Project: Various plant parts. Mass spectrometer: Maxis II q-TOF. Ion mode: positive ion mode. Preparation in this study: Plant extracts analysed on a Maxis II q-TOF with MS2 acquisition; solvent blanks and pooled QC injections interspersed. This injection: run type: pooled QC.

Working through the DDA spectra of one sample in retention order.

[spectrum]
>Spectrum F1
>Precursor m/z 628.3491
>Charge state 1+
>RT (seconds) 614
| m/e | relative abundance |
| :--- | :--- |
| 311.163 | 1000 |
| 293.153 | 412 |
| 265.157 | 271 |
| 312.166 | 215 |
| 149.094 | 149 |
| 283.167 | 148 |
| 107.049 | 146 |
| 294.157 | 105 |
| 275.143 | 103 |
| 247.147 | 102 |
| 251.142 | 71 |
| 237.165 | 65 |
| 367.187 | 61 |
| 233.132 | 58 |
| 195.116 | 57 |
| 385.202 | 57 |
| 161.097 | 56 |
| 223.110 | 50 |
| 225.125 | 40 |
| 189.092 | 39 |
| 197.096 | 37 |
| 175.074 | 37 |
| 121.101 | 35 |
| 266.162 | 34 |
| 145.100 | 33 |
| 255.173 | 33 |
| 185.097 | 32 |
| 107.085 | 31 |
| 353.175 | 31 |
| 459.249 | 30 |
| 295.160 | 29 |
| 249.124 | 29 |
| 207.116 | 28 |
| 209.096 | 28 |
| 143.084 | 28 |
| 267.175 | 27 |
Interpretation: Likely formula C35H46O9 ([M+NH4]+, ion C35H50NO9+). Class: Prenol lipids. Estimated probability 0.99.
Peak formulas, by exact mass: 107.049: C7H7O+; 149.094: C10H13O+; 161.097: C11H13O+; 195.116: C15H15+; 223.110: C16H15O+; 233.132: C18H17+; 237.165: C18H21+; 247.147: C19H19+; 251.142: C18H19O+; 265.157: C19H21O+; 275.143: C20H19O+; 283.167: C19H23O2+; 293.153: C20H21O2+; 311.163: C20H23O3+; 367.187: C23H27O4+; 385.202: C23H29O5+

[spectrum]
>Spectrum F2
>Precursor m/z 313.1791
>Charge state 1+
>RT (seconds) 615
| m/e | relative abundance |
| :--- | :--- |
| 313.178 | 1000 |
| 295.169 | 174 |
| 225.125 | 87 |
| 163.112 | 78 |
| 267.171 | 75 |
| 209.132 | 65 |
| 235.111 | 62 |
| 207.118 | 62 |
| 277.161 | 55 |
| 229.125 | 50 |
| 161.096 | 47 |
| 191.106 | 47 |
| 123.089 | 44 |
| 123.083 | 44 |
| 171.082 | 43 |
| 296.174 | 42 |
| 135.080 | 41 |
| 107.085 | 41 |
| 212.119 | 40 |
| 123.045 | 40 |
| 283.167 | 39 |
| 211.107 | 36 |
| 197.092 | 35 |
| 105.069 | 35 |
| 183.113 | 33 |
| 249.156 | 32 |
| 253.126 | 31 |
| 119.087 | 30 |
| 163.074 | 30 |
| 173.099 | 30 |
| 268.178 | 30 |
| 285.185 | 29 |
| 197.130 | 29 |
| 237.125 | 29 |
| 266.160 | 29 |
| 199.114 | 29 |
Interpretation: Ion formula probably C20H25O3+. Estimated probability 0.76.
Peak formulas, by exact mass: 105.069: C8H9+; 107.085: C8H11+; 123.045: C7H7O2+; 135.080: C9H11O+; 161.096: C11H13O+; 163.074: C10H11O2+; 163.112: C11H15O+; 171.082: C12H11O+; 191.106: C12H15O2+; 197.130: C15H17+; 207.118: C16H15+; 209.132: C16H17+; 225.125: C16H17O+ (C4H8O2 lost); 235.111: C17H15O+ (C3H10O2 lost); 237.125: C17H17O+ (C3H8O2 lost); 267.171: C19H23O+ (CH2O2 lost); 277.161: C20H21O+ (2 H2O lost); 283.167: C19H23O2+ (CH2O lost); 285.185: C19H25O2+ (CO lost); 295.169: C20H23O2+ (H2O lost); 313.178: C20H25O3+ (precursor)

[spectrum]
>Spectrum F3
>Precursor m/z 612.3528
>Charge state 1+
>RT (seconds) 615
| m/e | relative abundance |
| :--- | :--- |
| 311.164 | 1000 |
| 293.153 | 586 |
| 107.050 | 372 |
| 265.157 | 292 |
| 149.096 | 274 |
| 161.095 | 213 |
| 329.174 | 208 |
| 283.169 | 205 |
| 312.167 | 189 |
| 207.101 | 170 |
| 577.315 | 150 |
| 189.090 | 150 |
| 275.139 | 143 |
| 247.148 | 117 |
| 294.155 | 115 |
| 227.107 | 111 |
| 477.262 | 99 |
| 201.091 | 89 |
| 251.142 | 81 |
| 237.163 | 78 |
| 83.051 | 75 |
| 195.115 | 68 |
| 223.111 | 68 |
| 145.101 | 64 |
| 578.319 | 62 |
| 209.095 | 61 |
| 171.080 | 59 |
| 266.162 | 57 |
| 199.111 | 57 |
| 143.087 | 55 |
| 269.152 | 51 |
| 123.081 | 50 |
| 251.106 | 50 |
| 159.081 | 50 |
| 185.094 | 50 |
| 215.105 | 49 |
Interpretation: Likely formula C35H46O8 ([M+NH4]+, ion C35H50NO8+). Class: Prenol lipids. Estimated probability 0.99.
Peak formulas, by exact mass: 83.051: C5H7O+; 107.050: C7H7O+; 123.081: C8H11O+; 143.087: C11H11+; 145.101: C11H13+; 149.096: C10H13O+; 159.081: C11H11O+; 161.095: C11H13O+; 171.080: C12H11O+; 185.094: C13H13O+; 189.090: C12H13O2+; 195.115: C15H15+; 199.111: C14H15O+; 201.091: C13H13O2+; 207.101: C12H15O3+; 209.095: C15H13O+; 215.105: C14H15O2+; 223.111: C16H15O+; 227.107: C15H15O2+; 237.163: C18H21+; 247.148: C19H19+; 251.106: C17H15O2+; 251.142: C18H19O+; 265.157: C19H21O+; 269.152: C18H21O2+; 283.169: C19H23O2+; 293.153: C20H21O2+; 311.164: C20H23O3+; 329.174: C20H25O4+; 477.262: C30H37O5+; 577.315: C35H45O7+ (H2O + NH3 lost)

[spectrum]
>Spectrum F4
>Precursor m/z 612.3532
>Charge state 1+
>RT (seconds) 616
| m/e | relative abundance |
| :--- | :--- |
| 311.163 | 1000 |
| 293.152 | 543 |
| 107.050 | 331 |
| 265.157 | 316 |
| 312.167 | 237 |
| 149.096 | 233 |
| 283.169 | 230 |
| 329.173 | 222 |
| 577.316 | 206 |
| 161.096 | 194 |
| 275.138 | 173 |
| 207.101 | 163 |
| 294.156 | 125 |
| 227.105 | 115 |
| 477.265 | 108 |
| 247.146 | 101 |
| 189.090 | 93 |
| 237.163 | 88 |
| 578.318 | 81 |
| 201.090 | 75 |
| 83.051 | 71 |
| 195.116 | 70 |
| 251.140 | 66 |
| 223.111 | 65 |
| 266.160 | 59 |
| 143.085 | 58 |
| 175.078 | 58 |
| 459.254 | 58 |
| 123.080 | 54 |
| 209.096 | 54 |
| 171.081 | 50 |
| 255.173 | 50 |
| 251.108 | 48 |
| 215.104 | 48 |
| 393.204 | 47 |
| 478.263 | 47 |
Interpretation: Likely formula C35H46O8 ([M+NH4]+, ion C35H50NO8+). Estimated probability 0.99.
Peak formulas, by exact mass: 107.050: C7H7O+; 123.080: C8H11O+; 143.085: C11H11+; 149.096: C10H13O+; 161.096: C11H13O+; 171.081: C12H11O+; 189.090: C12H13O2+; 195.116: C15H15+; 201.090: C13H13O2+; 207.101: C12H15O3+; 209.096: C15H13O+; 215.104: C14H15O2+; 223.111: C16H15O+; 227.105: C15H15O2+; 237.163: C18H21+; 247.146: C19H19+; 251.108: C17H15O2+; 251.140: C18H19O+; 255.173: C18H23O+; 265.157: C19H21O+; 283.169: C19H23O2+; 293.152: C20H21O2+; 311.163: C20H23O3+; 329.173: C20H25O4+; 393.204: C25H29O4+; 477.265: C30H37O5+; 478.263: C29H36NO5+; 577.316: C35H45O7+ (H2O + NH3 lost)

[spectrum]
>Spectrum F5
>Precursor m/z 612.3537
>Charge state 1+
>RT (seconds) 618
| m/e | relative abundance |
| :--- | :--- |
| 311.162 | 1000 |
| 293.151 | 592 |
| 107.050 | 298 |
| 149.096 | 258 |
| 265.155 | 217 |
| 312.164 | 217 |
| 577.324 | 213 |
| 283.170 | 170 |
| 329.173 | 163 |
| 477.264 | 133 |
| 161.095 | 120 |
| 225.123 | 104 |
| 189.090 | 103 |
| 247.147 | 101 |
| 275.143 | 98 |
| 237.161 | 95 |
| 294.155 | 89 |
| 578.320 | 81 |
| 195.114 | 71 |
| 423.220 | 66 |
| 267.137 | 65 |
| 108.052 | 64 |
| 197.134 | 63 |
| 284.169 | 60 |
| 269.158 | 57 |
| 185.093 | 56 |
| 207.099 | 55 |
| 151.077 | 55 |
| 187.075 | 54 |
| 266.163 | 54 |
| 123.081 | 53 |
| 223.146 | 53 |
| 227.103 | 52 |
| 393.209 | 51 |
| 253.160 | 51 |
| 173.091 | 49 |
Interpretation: Likely formula C35H46O8 ([M+NH4]+, ion C35H50NO8+). Class: Prenol lipids. Estimated probability 0.96.
Peak formulas, by exact mass: 107.050: C7H7O+; 123.081: C8H11O+; 149.096: C10H13O+; 151.077: C9H11O2+; 161.095: C11H13O+; 187.075: C12H11O2+; 189.090: C12H13O2+; 195.114: C15H15+; 197.134: C15H17+; 207.099: C12H15O3+; 223.146: C17H19+; 237.161: C18H21+; 247.147: C19H19+; 253.160: C18H21O+; 265.155: C19H21O+; 267.137: C18H19O2+; 269.158: C11H25O7+; 275.143: C20H19O+; 283.170: C19H23O2+; 284.169: C11H26NO7+; 293.151: C20H21O2+; 311.162: C20H23O3+; 329.173: C20H25O4+; 393.209: C25H29O4+; 423.220: C26H31O5+; 477.264: C30H37O5+

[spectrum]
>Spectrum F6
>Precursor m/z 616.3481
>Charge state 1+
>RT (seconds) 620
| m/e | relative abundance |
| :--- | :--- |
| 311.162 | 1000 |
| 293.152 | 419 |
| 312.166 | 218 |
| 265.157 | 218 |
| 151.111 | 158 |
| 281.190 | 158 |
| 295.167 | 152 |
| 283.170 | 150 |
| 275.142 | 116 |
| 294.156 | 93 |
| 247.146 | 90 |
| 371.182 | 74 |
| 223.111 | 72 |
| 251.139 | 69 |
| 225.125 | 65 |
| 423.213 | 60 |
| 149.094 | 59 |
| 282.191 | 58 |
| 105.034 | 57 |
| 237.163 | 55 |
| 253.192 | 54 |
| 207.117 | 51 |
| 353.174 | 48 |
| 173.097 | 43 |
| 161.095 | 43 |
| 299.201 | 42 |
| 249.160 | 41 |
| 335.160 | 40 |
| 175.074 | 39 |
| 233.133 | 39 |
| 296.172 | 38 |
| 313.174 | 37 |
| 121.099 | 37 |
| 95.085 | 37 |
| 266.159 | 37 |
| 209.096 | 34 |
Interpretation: Likely formula C34H46O9 ([M+NH4]+, ion C34H50NO9+). Estimated probability 0.96.
Peak formulas, by exact mass: 105.034: C7H5O+; 149.094: C10H13O+; 151.111: C10H15O+; 161.095: C11H13O+; 173.097: C12H13O+; 207.117: C16H15+; 223.111: C16H15O+; 225.125: C16H17O+; 237.163: C18H21+; 247.146: C19H19+; 253.192: C19H25+; 265.157: C19H21O+; 275.142: C20H19O+; 281.190: C20H25O+; 283.170: C19H23O2+; 293.152: C20H21O2+; 295.167: C20H23O2+; 299.201: C20H27O2+; 311.162: C20H23O3+; 353.174: C22H25O4+; 371.182: C22H27O5+; 423.213: C26H31O5+

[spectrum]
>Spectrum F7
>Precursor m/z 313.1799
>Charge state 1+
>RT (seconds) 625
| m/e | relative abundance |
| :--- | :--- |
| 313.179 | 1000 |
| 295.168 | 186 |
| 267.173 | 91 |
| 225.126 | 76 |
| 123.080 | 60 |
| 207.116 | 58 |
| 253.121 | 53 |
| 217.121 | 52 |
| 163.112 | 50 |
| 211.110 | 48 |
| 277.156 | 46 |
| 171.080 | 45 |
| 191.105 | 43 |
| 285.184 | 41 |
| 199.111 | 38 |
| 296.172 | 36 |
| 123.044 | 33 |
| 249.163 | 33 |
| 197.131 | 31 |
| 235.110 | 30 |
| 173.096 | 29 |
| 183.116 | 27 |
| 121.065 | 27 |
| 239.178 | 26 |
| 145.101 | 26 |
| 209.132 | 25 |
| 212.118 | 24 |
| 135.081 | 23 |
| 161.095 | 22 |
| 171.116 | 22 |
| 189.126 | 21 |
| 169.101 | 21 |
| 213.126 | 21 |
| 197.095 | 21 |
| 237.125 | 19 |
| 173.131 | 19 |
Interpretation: Ion formula probably C20H25O3+. Estimated probability 0.76.
Peak formulas, by exact mass: 121.065: C8H9O+; 123.044: C7H7O2+; 123.080: C8H11O+; 135.081: C9H11O+; 145.101: C11H13+; 161.095: C11H13O+; 163.112: C11H15O+; 169.101: C13H13+; 171.080: C12H11O+; 171.116: C13H15+; 173.096: C12H13O+; 173.131: C13H17+; 183.116: C14H15+; 189.126: C13H17O+; 191.105: C12H15O2+; 197.095: C14H13O+; 197.131: C15H17+; 199.111: C14H15O+; 207.116: C16H15+; 209.132: C16H17+; 211.110: C15H15O+; 213.126: C15H17O+; 217.121: C14H17O2+ (C6H8O lost); 225.126: C16H17O+ (C4H8O2 lost); 235.110: C17H15O+ (C3H10O2 lost); 237.125: C17H17O+ (C3H8O2 lost); 239.178: C18H23+ (C2H2O3 lost); 249.163: C19H21+ (CH2O2 + H2O lost); 253.121: C17H17O2+ (C3H8O lost); 267.173: C19H23O+ (CH2O2 lost); 277.156: C20H21O+ (2 H2O lost); 285.184: C19H25O2+ (CO lost); 295.168: C20H23O2+ (H2O lost); 313.179: C20H25O3+ (precursor)

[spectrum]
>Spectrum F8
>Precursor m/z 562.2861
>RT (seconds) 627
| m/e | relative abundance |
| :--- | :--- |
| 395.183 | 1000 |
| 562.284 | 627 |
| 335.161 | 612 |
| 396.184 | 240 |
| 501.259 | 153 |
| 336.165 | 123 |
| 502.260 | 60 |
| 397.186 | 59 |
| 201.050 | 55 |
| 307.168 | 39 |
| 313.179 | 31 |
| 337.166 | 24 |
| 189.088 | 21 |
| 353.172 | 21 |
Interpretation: Unknown.

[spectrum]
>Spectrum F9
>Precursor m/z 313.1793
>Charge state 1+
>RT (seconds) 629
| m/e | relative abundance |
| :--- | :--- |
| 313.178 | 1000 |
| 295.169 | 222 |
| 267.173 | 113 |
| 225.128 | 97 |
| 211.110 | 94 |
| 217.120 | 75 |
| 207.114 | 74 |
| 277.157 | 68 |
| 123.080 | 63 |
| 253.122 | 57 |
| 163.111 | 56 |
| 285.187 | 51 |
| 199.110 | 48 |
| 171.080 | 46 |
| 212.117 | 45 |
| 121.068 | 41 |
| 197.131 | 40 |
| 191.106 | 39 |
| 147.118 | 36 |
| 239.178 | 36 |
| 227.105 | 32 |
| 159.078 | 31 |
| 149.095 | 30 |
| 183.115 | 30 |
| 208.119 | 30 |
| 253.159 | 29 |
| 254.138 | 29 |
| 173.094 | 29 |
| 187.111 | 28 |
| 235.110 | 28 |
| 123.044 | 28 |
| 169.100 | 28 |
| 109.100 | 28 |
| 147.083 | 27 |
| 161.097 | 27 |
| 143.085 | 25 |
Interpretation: The ion is C20H25O3+. Estimated probability 0.99.
Peak formulas, by exact mass: 109.100: C8H13+; 123.044: C7H7O2+; 123.080: C8H11O+; 143.085: C11H11+; 147.118: C11H15+; 149.095: C10H13O+; 161.097: C11H13O+; 163.111: C11H15O+; 169.100: C13H13+; 171.080: C12H11O+; 173.094: C12H13O+; 183.115: C14H15+; 187.111: C13H15O+; 191.106: C12H15O2+; 197.131: C15H17+; 199.110: C14H15O+; 207.114: C16H15+; 211.110: C15H15O+; 217.120: C14H17O2+ (C6H8O lost); 225.128: C16H17O+ (C4H8O2 lost); 227.105: C15H15O2+ (C5H10O lost); 235.110: C17H15O+ (C3H10O2 lost); 239.178: C18H23+ (C2H2O3 lost); 253.122: C17H17O2+ (C3H8O lost); 253.159: C18H21O+ (C2H4O2 lost); 267.173: C19H23O+ (CH2O2 lost); 277.157: C20H21O+ (2 H2O lost); 285.187: C19H25O2+ (CO lost); 295.169: C20H23O2+ (H2O lost); 313.178: C20H25O3+ (precursor)

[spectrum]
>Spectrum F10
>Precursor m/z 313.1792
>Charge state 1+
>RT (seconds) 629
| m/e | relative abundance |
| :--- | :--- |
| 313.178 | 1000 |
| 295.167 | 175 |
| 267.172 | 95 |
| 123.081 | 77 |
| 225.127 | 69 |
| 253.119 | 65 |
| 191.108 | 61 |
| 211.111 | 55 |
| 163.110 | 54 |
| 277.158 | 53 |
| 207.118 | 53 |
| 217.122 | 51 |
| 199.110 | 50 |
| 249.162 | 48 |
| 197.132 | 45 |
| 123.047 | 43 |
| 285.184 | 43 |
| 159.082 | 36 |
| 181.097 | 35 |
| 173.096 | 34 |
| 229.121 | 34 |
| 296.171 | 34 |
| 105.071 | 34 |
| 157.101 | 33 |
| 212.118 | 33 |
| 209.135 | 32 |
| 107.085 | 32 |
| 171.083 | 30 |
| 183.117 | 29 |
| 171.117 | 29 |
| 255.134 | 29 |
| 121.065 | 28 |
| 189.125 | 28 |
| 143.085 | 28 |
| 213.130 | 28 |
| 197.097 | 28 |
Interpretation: Ion formula probably C20H25O3+. Estimated probability 0.76.
Peak formulas, by exact mass: 105.071: C8H9+; 107.085: C8H11+; 121.065: C8H9O+; 123.081: C8H11O+; 143.085: C11H11+; 157.101: C12H13+; 163.110: C11H15O+; 171.117: C13H15+; 173.096: C12H13O+; 183.117: C14H15+; 189.125: C13H17O+; 191.108: C12H15O2+; 197.097: C14H13O+; 197.132: C15H17+; 199.110: C14H15O+; 207.118: C16H15+; 211.111: C15H15O+; 217.122: C14H17O2+ (C6H8O lost); 225.127: C16H17O+ (C4H8O2 lost); 229.121: C15H17O2+ (C5H8O lost); 249.162: C19H21+ (CH2O2 + H2O lost); 253.119: C17H17O2+ (C3H8O lost); 267.172: C19H23O+ (CH2O2 lost); 277.158: C20H21O+ (2 H2O lost); 285.184: C19H25O2+ (CO lost); 295.167: C20H23O2+ (H2O lost); 313.178: C20H25O3+ (precursor)

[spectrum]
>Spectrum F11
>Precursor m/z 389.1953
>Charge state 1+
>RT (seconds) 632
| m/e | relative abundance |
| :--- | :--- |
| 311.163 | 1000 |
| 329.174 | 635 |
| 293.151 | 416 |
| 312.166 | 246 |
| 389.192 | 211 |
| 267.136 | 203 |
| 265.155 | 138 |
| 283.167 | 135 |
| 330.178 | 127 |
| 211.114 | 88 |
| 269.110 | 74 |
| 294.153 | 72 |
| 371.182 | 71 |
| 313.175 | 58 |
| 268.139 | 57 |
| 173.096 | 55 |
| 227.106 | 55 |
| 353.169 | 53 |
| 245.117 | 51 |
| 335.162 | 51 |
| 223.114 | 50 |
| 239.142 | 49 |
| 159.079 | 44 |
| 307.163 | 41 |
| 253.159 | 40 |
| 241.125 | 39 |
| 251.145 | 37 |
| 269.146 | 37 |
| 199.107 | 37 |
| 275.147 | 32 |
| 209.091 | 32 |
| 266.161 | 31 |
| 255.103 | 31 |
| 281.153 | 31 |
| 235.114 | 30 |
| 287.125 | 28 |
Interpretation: Likely formula C22H28O6 ([M+H]+, ion C22H29O6+). Class: Prenol lipids. Estimated probability 0.92.
Peak formulas, by exact mass: 159.079: C11H11O+; 173.096: C12H13O+; 211.114: C15H15O+; 227.106: C15H15O2+; 239.142: C17H19O+; 245.117: C15H17O3+; 267.136: C18H19O2+; 283.167: C19H23O2+; 293.151: C20H21O2+ (C2H8O4 lost); 311.163: C20H23O3+ (C2H6O3 lost); 329.174: C20H25O4+ (C2H4O2 lost); 335.162: C22H23O3+ (3 H2O lost); 371.182: C22H27O5+ (H2O lost); 389.192: C22H29O6+ (precursor)

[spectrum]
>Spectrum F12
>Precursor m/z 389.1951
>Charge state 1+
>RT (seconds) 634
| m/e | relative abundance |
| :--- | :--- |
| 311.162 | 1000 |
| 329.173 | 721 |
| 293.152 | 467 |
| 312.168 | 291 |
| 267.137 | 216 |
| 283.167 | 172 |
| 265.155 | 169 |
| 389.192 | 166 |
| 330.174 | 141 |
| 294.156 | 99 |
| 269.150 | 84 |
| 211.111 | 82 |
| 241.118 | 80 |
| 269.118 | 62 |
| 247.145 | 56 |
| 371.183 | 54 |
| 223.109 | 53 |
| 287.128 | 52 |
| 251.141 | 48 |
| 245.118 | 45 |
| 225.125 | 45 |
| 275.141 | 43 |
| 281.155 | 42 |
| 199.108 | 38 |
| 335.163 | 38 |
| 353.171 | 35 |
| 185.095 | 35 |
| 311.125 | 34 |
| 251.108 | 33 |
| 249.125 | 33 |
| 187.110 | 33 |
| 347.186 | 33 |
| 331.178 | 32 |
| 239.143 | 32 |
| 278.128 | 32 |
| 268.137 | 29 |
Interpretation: Likely formula C22H28O6 ([M+H]+, ion C22H29O6+). Class: Prenol lipids. Estimated probability 0.93.
Peak formulas, by exact mass: 211.111: C15H15O+; 223.109: C16H15O+; 225.125: C16H17O+; 245.118: C15H17O3+; 247.145: C19H19+; 251.141: C18H19O+; 265.155: C19H21O+; 267.137: C18H19O2+; 269.118: C17H17O3+; 275.141: C20H19O+; 281.155: C19H21O2+; 283.167: C19H23O2+; 287.128: C17H19O4+; 293.152: C20H21O2+ (C2H8O4 lost); 311.162: C20H23O3+ (C2H6O3 lost); 329.173: C20H25O4+ (C2H4O2 lost); 371.183: C22H27O5+ (H2O lost); 389.192: C22H29O6+ (precursor)

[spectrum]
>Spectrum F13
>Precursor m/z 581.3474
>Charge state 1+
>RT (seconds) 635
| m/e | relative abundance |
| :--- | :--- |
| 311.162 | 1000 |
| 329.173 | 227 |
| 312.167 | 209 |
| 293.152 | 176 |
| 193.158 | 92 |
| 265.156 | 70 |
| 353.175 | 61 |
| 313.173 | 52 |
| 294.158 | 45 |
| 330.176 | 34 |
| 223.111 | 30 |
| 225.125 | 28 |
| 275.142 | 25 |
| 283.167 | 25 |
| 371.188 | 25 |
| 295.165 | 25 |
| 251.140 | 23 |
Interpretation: The ion is C35H49O7+. Estimated probability 0.98.
Peak formulas, by exact mass: 193.158: C13H21O+; 265.156: C19H21O+; 293.152: C20H21O2+; 311.162: C20H23O3+; 329.173: C20H25O4+; 353.175: C22H25O4+

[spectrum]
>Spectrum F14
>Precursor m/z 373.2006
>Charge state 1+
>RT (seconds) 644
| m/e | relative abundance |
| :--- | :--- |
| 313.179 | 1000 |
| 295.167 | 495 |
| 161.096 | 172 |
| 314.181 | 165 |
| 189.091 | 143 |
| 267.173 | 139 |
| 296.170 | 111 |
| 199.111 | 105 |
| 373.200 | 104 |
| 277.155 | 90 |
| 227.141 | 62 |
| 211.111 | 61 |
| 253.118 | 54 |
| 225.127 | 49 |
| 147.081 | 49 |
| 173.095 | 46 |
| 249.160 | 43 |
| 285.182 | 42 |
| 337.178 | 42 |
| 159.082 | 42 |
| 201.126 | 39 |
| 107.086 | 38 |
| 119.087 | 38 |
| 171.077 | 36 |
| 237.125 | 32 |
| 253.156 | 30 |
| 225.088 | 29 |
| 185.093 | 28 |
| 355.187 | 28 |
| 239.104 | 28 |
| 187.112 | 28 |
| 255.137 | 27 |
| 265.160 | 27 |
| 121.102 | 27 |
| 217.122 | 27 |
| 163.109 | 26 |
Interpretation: The ion is C22H29O5+. Estimated probability 1.00.
Peak formulas, by exact mass: 147.081: C10H11O+; 161.096: C11H13O+; 173.095: C12H13O+; 189.091: C12H13O2+; 199.111: C14H15O+; 211.111: C15H15O+; 225.127: C16H17O+; 227.141: C16H19O+; 267.173: C19H23O+; 277.155: C20H21O+ (C2H8O4 lost); 285.182: C19H25O2+ (C3H4O3 lost); 295.167: C20H23O2+ (C2H6O3 lost); 313.179: C20H25O3+ (C2H4O2 lost); 337.178: C22H25O3+ (2 H2O lost); 373.200: C22H29O5+ (precursor)

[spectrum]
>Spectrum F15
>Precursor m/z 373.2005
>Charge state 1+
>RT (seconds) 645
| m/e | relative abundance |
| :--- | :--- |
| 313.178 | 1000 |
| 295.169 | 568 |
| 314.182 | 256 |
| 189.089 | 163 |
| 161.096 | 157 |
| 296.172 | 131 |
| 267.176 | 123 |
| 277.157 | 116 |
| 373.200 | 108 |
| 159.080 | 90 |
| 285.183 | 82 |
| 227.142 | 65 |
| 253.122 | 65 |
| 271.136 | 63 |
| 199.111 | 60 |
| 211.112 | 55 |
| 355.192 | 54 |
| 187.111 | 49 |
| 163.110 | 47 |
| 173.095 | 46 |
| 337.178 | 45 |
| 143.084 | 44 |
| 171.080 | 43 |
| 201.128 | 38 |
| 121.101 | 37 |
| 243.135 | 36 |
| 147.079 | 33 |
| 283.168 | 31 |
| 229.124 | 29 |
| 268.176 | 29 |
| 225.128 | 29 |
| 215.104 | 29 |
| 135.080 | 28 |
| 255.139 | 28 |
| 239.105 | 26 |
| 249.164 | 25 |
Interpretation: The ion is C22H29O5+. Estimated probability 1.00.
Peak formulas, by exact mass: 143.084: C11H11+; 159.080: C11H11O+; 161.096: C11H13O+; 163.110: C11H15O+; 171.080: C12H11O+; 173.095: C12H13O+; 187.111: C13H15O+; 189.089: C12H13O2+; 199.111: C14H15O+; 211.112: C15H15O+; 227.142: C16H19O+; 253.122: C17H17O2+; 267.176: C19H23O+; 277.157: C20H21O+ (C2H8O4 lost); 285.183: C19H25O2+ (C3H4O3 lost); 295.169: C20H23O2+ (C2H6O3 lost); 313.178: C20H25O3+ (C2H4O2 lost); 337.178: C22H25O3+ (2 H2O lost); 355.192: C22H27O4+ (H2O lost); 373.200: C22H29O5+ (precursor)

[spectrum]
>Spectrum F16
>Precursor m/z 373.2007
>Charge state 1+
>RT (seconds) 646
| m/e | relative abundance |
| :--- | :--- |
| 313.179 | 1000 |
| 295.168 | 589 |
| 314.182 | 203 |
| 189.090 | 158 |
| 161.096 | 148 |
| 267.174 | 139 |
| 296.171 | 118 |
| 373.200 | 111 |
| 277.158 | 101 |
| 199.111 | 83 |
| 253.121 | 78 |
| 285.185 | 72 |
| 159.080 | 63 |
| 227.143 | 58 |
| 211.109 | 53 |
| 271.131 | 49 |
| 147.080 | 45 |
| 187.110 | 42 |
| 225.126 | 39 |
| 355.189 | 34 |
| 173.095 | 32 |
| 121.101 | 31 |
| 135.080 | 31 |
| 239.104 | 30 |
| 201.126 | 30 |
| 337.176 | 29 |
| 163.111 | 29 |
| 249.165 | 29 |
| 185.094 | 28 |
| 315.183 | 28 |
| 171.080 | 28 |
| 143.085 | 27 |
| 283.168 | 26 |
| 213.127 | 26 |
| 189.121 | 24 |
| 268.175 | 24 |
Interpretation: The ion is C22H29O5+. Estimated probability 1.00.
Peak formulas, by exact mass: 147.080: C10H11O+; 159.080: C11H11O+; 161.096: C11H13O+; 187.110: C13H15O+; 189.090: C12H13O2+; 199.111: C14H15O+; 211.109: C15H15O+; 227.143: C16H19O+; 253.121: C17H17O2+; 267.174: C19H23O+; 271.131: C17H19O3+; 277.158: C20H21O+ (C2H8O4 lost); 285.185: C19H25O2+ (C3H4O3 lost); 295.168: C20H23O2+ (C2H6O3 lost); 313.179: C20H25O3+ (C2H4O2 lost); 373.200: C22H29O5+ (precursor)

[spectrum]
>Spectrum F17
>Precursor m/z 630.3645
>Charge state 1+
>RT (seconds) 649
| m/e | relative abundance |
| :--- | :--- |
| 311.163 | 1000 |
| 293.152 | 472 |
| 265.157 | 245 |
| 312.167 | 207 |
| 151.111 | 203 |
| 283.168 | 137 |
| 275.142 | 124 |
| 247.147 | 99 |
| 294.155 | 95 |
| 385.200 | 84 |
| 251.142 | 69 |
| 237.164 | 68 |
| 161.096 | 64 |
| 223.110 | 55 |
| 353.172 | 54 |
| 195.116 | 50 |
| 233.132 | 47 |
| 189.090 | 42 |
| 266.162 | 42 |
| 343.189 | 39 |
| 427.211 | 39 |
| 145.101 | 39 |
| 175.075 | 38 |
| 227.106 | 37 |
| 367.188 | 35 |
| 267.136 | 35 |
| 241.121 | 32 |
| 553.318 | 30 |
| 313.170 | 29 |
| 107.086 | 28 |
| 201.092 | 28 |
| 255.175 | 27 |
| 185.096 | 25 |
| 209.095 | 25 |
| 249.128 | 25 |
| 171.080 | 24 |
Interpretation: Likely formula C35H48O9 ([M+NH4]+, ion C35H52NO9+). Class: Prenol lipids. Estimated probability 0.99.
Peak formulas, by exact mass: 151.111: C10H15O+; 161.096: C11H13O+; 189.090: C12H13O2+; 195.116: C15H15+; 223.110: C16H15O+; 233.132: C18H17+; 237.164: C18H21+; 247.147: C19H19+; 251.142: C18H19O+; 265.157: C19H21O+; 275.142: C20H19O+; 283.168: C19H23O2+; 293.152: C20H21O2+; 311.163: C20H23O3+; 353.172: C22H25O4+; 385.200: C23H29O5+

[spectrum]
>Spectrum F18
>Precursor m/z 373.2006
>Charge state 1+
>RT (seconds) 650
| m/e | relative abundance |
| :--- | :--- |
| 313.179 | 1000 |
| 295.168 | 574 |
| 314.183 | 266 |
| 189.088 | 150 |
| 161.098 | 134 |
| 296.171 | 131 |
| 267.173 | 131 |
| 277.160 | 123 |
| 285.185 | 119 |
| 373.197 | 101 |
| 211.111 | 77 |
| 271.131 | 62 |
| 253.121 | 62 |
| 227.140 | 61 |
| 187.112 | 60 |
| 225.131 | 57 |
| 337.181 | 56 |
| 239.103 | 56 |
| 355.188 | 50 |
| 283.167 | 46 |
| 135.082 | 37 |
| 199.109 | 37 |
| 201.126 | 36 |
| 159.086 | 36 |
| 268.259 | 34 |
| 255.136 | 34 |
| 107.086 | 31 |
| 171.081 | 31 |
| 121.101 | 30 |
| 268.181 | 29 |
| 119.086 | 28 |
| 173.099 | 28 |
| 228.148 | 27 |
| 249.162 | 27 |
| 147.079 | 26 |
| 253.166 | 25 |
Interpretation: The ion is C22H29O5+. Estimated probability 1.00.
Peak formulas, by exact mass: 187.112: C13H15O+; 211.111: C15H15O+; 253.121: C17H17O2+; 267.173: C19H23O+; 271.131: C17H19O3+; 277.160: C20H21O+ (C2H8O4 lost); 283.167: C19H23O2+ (C3H6O3 lost); 285.185: C19H25O2+ (C3H4O3 lost); 295.168: C20H23O2+ (C2H6O3 lost); 313.179: C20H25O3+ (C2H4O2 lost); 337.181: C22H25O3+ (2 H2O lost); 355.188: C22H27O4+ (H2O lost); 373.197: C22H29O5+ (precursor)
